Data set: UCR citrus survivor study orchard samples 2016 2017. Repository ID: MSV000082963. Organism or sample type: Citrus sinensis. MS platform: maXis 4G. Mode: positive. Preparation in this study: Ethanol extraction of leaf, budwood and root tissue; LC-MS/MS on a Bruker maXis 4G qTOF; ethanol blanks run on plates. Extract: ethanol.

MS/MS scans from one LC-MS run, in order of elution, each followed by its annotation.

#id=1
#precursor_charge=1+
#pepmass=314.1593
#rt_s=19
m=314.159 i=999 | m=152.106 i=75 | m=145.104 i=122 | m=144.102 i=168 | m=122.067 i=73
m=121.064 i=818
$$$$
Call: C15H24NO6+; most likely C15H23NO6 as [M+H]+. No structure assigned.
Peak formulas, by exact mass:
314.159 = C15H24NO6+ (precursor)
152.106 = C9H14NO+
144.102 = C7H14NO2+
121.064 = C8H9O+
Chance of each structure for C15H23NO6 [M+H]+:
19% CNCCc1ccc(OC2OC(CO)C(O)C(O)C2O)cc1 (in silico)
81% something else

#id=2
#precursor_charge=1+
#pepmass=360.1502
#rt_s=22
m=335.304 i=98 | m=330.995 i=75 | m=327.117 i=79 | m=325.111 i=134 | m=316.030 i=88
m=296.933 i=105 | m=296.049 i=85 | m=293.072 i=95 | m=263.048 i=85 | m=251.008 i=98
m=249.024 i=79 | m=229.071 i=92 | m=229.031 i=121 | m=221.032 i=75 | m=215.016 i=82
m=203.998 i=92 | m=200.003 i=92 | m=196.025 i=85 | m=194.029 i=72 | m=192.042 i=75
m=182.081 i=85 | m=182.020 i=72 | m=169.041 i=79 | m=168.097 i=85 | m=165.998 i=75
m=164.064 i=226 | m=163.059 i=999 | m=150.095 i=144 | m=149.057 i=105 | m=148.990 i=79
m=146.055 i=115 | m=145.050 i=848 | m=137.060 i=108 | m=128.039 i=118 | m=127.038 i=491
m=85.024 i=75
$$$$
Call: Composition C12H26NO11+; not identified further.
Peak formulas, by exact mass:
325.111 = C12H21O10+ loss of H2O + NH3
229.071 = C10H13O6+
203.998 = C2H6NO10+
200.003 = C3H6NO9+
196.025 = C8H6NO5+
194.029 = C5H8NO7+
182.081 = C9H12NO3+
165.998 = C3H4NO7+
163.059 = C6H11O5+
145.050 = C6H9O4+
137.060 = C8H9O2+
127.038 = C6H7O3+

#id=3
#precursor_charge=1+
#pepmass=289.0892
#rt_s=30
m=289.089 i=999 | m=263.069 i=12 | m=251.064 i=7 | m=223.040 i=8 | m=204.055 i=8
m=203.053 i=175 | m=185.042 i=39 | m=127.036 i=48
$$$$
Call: C10H18NaO8+; most likely C10H18O8 as [M+Na]+. No structure assigned. Class: Organooxygen compounds.
Peak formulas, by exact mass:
289.089 = C10H18NaO8+ (precursor)
203.053 = C6H12NaO6+ loss of C4H6O2
185.042 = C6H10NaO5+
127.036 = C4H8NaO3+
Chance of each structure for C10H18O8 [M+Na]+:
46% CC(C)(OC1OC(CO)C(O)C(O)C1O)C(=O)O
4% CC(C)(O)C(=O)OC1OC(CO)C(O)C(O)C1O (in silico)
50% something else

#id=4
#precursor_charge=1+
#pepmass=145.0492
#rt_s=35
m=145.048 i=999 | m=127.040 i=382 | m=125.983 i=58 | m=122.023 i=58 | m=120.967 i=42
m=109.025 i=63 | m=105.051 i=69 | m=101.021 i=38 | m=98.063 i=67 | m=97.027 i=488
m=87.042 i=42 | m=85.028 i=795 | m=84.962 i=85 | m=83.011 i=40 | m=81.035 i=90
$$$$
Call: Composition C6H9O4+; not identified further.
Peak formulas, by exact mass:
145.048 = C6H9O4+ (precursor)
127.040 = C6H7O3+ loss of H2O
97.027 = C5H5O2+ loss of CH4O2
85.028 = C4H5O2+ loss of C2H4O2
83.011 = C4H3O2+ loss of C2H6O2
81.035 = C5H5O+ loss of CH2O2 + H2O

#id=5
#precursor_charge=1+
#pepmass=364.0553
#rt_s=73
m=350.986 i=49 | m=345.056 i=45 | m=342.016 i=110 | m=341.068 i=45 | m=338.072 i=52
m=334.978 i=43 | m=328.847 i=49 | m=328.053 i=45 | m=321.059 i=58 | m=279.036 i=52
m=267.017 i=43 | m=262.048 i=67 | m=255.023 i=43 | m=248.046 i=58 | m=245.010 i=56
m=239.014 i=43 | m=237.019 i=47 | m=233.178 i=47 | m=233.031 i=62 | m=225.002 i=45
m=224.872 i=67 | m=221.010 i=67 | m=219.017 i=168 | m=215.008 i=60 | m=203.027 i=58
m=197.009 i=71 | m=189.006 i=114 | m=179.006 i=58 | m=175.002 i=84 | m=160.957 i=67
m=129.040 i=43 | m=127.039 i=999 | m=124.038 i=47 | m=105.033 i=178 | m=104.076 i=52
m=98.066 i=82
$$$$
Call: Precursor ion composition C16H12F2N3O3S+; no structure assigned.
Peak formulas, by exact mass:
197.009 = C6H7F2O3S+
124.038 = C6H6NO2+
105.033 = C7H5O+

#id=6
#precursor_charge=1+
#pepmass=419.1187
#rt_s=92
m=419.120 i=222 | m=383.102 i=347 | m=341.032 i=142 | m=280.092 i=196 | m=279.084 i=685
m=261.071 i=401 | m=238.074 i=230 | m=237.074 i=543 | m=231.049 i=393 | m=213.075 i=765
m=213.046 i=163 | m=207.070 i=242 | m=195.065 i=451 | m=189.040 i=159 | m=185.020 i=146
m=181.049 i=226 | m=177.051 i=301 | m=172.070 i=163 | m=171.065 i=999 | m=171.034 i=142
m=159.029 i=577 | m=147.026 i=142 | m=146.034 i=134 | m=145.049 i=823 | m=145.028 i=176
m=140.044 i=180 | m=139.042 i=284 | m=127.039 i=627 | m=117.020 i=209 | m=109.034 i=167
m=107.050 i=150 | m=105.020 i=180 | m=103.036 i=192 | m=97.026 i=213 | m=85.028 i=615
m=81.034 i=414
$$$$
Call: C17H23O12+; most likely C17H22O12 as [M+H]+. No structure assigned. Class: Organooxygen compounds.
Peak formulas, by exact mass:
419.120 = C17H23O12+ (precursor)
279.084 = C14H15O6+
237.074 = C12H13O5+
231.049 = C9H11O7+
213.075 = C10H13O5+
195.065 = C10H11O4+
189.040 = C7H9O6+
181.049 = C9H9O4+
171.065 = C8H11O4+
159.029 = C6H7O5+
145.049 = C6H9O4+
145.028 = C9H5O2+
127.039 = C6H7O3+
85.028 = C4H5O2+
81.034 = C5H5O+
Chance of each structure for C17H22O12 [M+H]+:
10% COc1cc(OC2OC(COC(=O)CC(=O)O)C(O)C(O)C2O)cc(OC)c1O (in silico)
3% COc1cc(OC2OC(COC(=O)CC(=O)O)C(O)C(O)C2O)cc(O)c1OC (in silico)
87% something else

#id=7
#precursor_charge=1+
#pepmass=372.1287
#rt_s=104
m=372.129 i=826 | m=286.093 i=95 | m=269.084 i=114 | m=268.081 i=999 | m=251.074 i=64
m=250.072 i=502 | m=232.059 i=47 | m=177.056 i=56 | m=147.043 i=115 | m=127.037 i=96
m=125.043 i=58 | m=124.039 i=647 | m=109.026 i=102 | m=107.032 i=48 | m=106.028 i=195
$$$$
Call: C16H22NO9+; most likely C16H21NO9 as [M+H]+. No structure assigned.
Peak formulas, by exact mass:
372.129 = C16H22NO9+ (precursor)
286.093 = C12H16NO7+ loss of C4H6O2
268.081 = C12H14NO6+
250.072 = C12H12NO5+
177.056 = C10H9O3+
147.043 = C9H7O2+
127.037 = C6H7O3+
124.039 = C6H6NO2+
106.028 = C6H4NO+
Chance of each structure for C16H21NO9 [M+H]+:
13% CC(C)(OC1OC(COC(=O)c2cccnc2)C(O)C(O)C1O)C(=O)O (in silico)
87% something else

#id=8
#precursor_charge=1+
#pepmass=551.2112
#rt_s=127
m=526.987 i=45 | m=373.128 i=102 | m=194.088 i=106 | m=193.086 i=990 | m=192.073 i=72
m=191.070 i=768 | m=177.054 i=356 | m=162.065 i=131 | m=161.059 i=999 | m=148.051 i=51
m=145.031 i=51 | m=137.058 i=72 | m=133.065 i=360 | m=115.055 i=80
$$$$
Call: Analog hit: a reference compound | COc1ccc(C(OC2OC(CO)C(O)C(O)C2O)C(CO)Oc2ccc(C=CCO)cc2OC)cc1O | [M+H-H2O]+ | delta +30.0106 | +CH2O. 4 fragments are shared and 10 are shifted. Ion formula C27H35O12+. Treat the relationship as a lead only.
Peak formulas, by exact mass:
193.086 = C11H13O3+
191.070 = C11H11O3+
177.054 = C10H9O3+
161.059 = C10H9O2+
133.065 = C9H9O+
115.055 = C9H7+

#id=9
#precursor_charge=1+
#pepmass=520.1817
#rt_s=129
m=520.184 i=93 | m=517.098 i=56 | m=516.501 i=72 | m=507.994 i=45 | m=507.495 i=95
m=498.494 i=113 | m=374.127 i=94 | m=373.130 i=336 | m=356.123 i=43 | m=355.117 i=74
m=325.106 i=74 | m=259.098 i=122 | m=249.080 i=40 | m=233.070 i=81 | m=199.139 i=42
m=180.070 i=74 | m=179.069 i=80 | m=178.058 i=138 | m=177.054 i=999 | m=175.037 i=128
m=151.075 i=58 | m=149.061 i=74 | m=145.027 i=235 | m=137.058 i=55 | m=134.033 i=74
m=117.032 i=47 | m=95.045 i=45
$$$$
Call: Composition C25H30NO11+; not identified further. Class: Carboxylic acids and derivatives.
Peak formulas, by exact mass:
520.184 = C25H30NO11+ (precursor)
373.130 = C20H21O7+
355.117 = C20H19O6+
325.106 = C19H17O5+
259.098 = C15H15O4+
179.069 = C10H11O3+
177.054 = C10H9O3+
175.037 = C10H7O3+
151.075 = C9H11O2+
145.027 = C9H5O2+
137.058 = C8H9O2+
117.032 = C8H5O+

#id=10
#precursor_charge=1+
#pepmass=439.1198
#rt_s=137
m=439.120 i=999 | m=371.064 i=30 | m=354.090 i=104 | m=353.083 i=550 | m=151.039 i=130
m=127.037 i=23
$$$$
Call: C18H24NaO11+; most likely C18H24O11 as [M+Na]+. No structure assigned. Class: Tannins.
Peak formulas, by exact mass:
439.120 = C18H24NaO11+ (precursor)
151.039 = C8H7O3+
Chance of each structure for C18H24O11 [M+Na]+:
22% COc1cc(C(=O)OCC2OC(OC(C)(C)C(=O)O)C(O)C(O)C2O)ccc1O (in silico)
78% something else

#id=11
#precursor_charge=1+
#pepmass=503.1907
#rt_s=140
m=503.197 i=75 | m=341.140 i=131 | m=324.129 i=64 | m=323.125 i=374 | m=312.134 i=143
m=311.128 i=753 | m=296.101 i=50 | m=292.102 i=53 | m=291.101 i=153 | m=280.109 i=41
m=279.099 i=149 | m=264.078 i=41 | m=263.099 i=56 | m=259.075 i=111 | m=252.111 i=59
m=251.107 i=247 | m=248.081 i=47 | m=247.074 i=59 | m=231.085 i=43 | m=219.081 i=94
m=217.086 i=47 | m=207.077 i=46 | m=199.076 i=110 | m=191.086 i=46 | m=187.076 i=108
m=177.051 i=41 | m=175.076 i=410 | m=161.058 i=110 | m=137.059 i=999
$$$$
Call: Composition C26H31O10+; not identified further. Class: 2-arylbenzofuran flavonoids.
Peak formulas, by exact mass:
341.140 = C20H21O5+
323.125 = C20H19O4+
311.128 = C19H19O4+
291.101 = C19H15O3+
279.099 = C18H15O3+
259.075 = C18H11O2+
251.107 = C17H15O2+
247.074 = C17H11O2+
231.085 = C10H15O6+
219.081 = C16H11O+
217.086 = C13H13O3+
199.076 = C13H11O2+
191.086 = C15H11+
187.076 = C12H11O2+
175.076 = C11H11O2+
161.058 = C10H9O2+
137.059 = C8H9O2+

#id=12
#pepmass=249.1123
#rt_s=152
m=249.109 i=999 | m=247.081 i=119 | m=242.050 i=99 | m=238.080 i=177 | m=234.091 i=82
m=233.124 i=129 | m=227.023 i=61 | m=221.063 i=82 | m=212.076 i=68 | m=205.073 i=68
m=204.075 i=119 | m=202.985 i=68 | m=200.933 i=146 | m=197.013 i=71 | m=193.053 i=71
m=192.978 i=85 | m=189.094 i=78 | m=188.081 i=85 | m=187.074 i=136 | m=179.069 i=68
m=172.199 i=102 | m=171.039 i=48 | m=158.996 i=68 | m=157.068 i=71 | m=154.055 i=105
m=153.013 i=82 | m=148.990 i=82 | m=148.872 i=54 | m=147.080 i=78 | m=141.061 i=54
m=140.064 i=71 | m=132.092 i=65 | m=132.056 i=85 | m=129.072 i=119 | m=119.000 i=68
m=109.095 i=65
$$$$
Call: Unassigned.

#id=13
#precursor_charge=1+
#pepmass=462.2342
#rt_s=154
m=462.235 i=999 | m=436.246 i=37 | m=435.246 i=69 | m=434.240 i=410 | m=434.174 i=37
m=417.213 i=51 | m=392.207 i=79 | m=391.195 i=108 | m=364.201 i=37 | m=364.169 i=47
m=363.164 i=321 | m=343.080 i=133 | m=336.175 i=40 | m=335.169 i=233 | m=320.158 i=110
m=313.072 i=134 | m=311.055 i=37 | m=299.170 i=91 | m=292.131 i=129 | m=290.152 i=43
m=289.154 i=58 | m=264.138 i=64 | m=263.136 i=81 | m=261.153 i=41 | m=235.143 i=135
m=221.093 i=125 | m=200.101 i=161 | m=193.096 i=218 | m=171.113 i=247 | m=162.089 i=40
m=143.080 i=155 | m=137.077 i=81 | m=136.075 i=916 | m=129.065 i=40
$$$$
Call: C22H32N5O6+; most likely C22H31N5O6 as [M+H]+. No structure assigned. Class: Carboxylic acids and derivatives.
Peak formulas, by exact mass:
462.235 = C22H32N5O6+ (precursor)
434.240 = C21H32N5O5+ loss of CO
417.213 = C21H29N4O5+ loss of CH3NO
391.195 = C19H27N4O5+ loss of C3H5NO
364.201 = C17H26N5O4+ loss of C5H6O2
363.164 = C17H23N4O5+ loss of C5H9NO
335.169 = C16H23N4O4+
299.170 = C13H23N4O4+
290.152 = C20H20NO+
289.154 = C16H21N2O3+
264.138 = C18H18NO+
261.153 = C10H21N4O4+
235.143 = C13H19N2O2+
221.093 = C11H13N2O3+
200.101 = C8H14N3O3+
193.096 = C10H13N2O2+
171.113 = C8H15N2O2+
143.080 = C6H11N2O2+
136.075 = C8H10NO+
129.065 = C5H9N2O2+

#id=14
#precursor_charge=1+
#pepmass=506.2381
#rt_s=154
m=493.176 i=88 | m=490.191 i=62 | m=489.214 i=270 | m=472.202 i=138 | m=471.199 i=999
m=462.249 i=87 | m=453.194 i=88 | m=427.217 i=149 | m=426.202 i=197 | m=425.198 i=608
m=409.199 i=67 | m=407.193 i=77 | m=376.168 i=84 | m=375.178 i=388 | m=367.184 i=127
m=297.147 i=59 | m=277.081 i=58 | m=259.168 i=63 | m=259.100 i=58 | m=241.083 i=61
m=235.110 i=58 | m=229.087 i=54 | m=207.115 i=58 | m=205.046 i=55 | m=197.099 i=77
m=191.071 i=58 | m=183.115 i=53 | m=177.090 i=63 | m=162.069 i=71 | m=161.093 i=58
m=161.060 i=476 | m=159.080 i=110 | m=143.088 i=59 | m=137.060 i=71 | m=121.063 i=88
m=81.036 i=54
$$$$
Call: C26H36NO9+; most likely C26H32O9 as [M+NH4]+. No structure assigned.
Peak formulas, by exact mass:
489.214 = C26H33O9+ loss of NH3
471.199 = C26H31O8+ loss of H2O + NH3
462.249 = C25H36NO7+ loss of CO2
453.194 = C26H29O7+ loss of 2 H2O + NH3
425.198 = C25H29O6+ loss of CH7NO3
409.199 = C25H29O5+ loss of CH7NO4
375.178 = C21H27O6+
297.147 = C19H21O3+
259.168 = C17H23O2+
259.100 = C8H19O9+
235.110 = C17H15O+
229.087 = C14H13O3+
191.071 = C11H11O3+
183.115 = C14H15+
177.090 = C11H13O2+
161.060 = C10H9O2+
159.080 = C11H11O+
137.060 = C8H9O2+
121.063 = C8H9O+
Chance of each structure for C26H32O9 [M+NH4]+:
7% Limonoate A-ring-lactone, CC1(C)OC2CC(=O)OCC23C1CC(=O)C1(C)C3CCC(C)(C(O)c2ccoc2)C12OC2C(=O)O
4% CC1(C)OC(=O)CC(O)C2(C)C1CC(=O)C1(C)C2C(O)CC2(C)C(c3ccoc3)OC(=O)C3OC321
89% something else

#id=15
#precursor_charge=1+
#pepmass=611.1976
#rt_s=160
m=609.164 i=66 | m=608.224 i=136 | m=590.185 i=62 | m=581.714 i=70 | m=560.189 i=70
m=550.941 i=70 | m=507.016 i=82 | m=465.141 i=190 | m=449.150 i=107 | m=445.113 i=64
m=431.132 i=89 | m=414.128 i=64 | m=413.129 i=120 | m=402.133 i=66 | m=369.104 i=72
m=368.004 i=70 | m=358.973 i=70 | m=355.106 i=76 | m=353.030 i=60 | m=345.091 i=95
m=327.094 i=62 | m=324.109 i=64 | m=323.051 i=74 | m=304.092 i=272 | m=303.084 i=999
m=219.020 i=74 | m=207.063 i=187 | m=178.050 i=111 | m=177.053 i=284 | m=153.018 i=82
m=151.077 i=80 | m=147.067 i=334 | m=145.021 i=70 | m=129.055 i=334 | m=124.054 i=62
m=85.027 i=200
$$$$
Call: Neohesperidin, COc1ccc(C2CC(=O)c3c(O)cc(OC4OC(CO)C(O)C(O)C4OC4OC(C)C(O)C(O)C4O)cc3O2)cc1O or a close isomer (C28H34O15, [M+H]+).
Peak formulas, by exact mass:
465.141 = C22H25O11+
445.113 = C22H21O10+
431.132 = C22H23O9+
413.129 = C15H25O13+
369.104 = C13H21O12+
327.094 = C11H19O11+
303.084 = C16H15O6+
177.053 = C10H9O3+
153.018 = C7H5O4+
129.055 = C6H9O3+
85.027 = C4H5O2+
Chance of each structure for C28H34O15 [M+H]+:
27% Hesperidin, COc1ccc(C2CC(=O)c3c(O)cc(OC4OC(COC5OC(C)C(O)C(O)C5O)C(O)C(O)C4O)cc3O2)cc1O
13% Neohesperidin, COc1ccc(C2CC(=O)c3c(O)cc(OC4OC(CO)C(O)C(O)C4OC4OC(C)C(O)C(O)C4O)cc3O2)cc1O
8% Clematin, COc1cc(C2CC(=O)c3c(O)cc(OC4OC(COC5OC(C)C(O)C(O)C5O)C(O)C(O)C4O)cc3O2)ccc1O
5% COc1ccc(C=CC(=O)c2c(O)cc(OC3OC(CO)C(O)C(O)C3OC3OC(C)C(O)C(O)C3O)cc2O)cc1O
4% COc1cc(O)cc(C2CC(=O)c3c(O)cc(OC4OC(CO)C(O)C(O)C4OC4OC(C)C(O)C(O)C4O)cc3O2)c1
43% something else

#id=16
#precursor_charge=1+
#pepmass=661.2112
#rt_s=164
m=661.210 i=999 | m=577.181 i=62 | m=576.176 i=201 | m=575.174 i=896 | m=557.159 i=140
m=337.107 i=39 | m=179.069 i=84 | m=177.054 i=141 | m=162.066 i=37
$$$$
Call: C30H38NaO15+; most likely C30H38O15 as [M+Na]+. No structure assigned.
Peak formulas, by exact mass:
661.210 = C30H38NaO15+ (precursor)
557.159 = C26H30NaO12+
179.069 = C10H11O3+
177.054 = C10H9O3+

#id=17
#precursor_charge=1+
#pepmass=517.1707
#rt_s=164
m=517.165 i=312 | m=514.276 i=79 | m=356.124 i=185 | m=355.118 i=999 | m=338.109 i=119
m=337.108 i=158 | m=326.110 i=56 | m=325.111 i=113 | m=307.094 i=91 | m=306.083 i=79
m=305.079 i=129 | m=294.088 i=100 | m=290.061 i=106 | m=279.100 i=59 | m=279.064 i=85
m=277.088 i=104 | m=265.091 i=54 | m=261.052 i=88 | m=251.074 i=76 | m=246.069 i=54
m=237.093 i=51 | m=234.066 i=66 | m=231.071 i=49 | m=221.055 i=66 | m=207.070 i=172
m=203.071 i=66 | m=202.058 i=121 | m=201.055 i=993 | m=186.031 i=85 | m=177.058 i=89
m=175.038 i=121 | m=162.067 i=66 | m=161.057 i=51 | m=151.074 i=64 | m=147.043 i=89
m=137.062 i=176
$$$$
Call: Composition C26H29O11+; not identified further.
Peak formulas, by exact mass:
517.165 = C26H29O11+ (precursor)
355.118 = C20H19O6+
337.108 = C20H17O5+
325.111 = C12H21O10+
307.094 = C19H15O4+
305.079 = C19H13O4+
279.100 = C18H15O3+
279.064 = C17H11O4+
277.088 = C18H13O3+
265.091 = C10H17O8+
251.074 = C9H15O8+
231.071 = C6H15O9+
203.071 = C12H11O3+
201.055 = C12H9O3+
175.038 = C10H7O3+
147.043 = C9H7O2+

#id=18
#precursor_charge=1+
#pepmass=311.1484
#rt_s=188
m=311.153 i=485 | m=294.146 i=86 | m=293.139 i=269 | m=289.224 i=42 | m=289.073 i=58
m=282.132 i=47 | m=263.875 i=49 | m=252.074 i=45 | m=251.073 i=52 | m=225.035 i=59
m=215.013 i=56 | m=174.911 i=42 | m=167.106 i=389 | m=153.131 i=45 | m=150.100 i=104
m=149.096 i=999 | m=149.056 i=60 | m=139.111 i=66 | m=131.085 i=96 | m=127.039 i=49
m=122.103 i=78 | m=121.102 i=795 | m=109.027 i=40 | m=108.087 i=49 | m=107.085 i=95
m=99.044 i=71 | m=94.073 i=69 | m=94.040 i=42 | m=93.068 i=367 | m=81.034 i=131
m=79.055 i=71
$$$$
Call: Composition C16H23O6+; not identified further.
Peak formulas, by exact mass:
293.139 = C16H21O5+ loss of H2O
167.106 = C10H15O2+
149.096 = C10H13O+
139.111 = C9H15O+
131.085 = C10H11+
127.039 = C6H7O3+
121.102 = C9H13+
107.085 = C8H11+
99.044 = C5H7O2+
81.034 = C5H5O+
79.055 = C6H7+
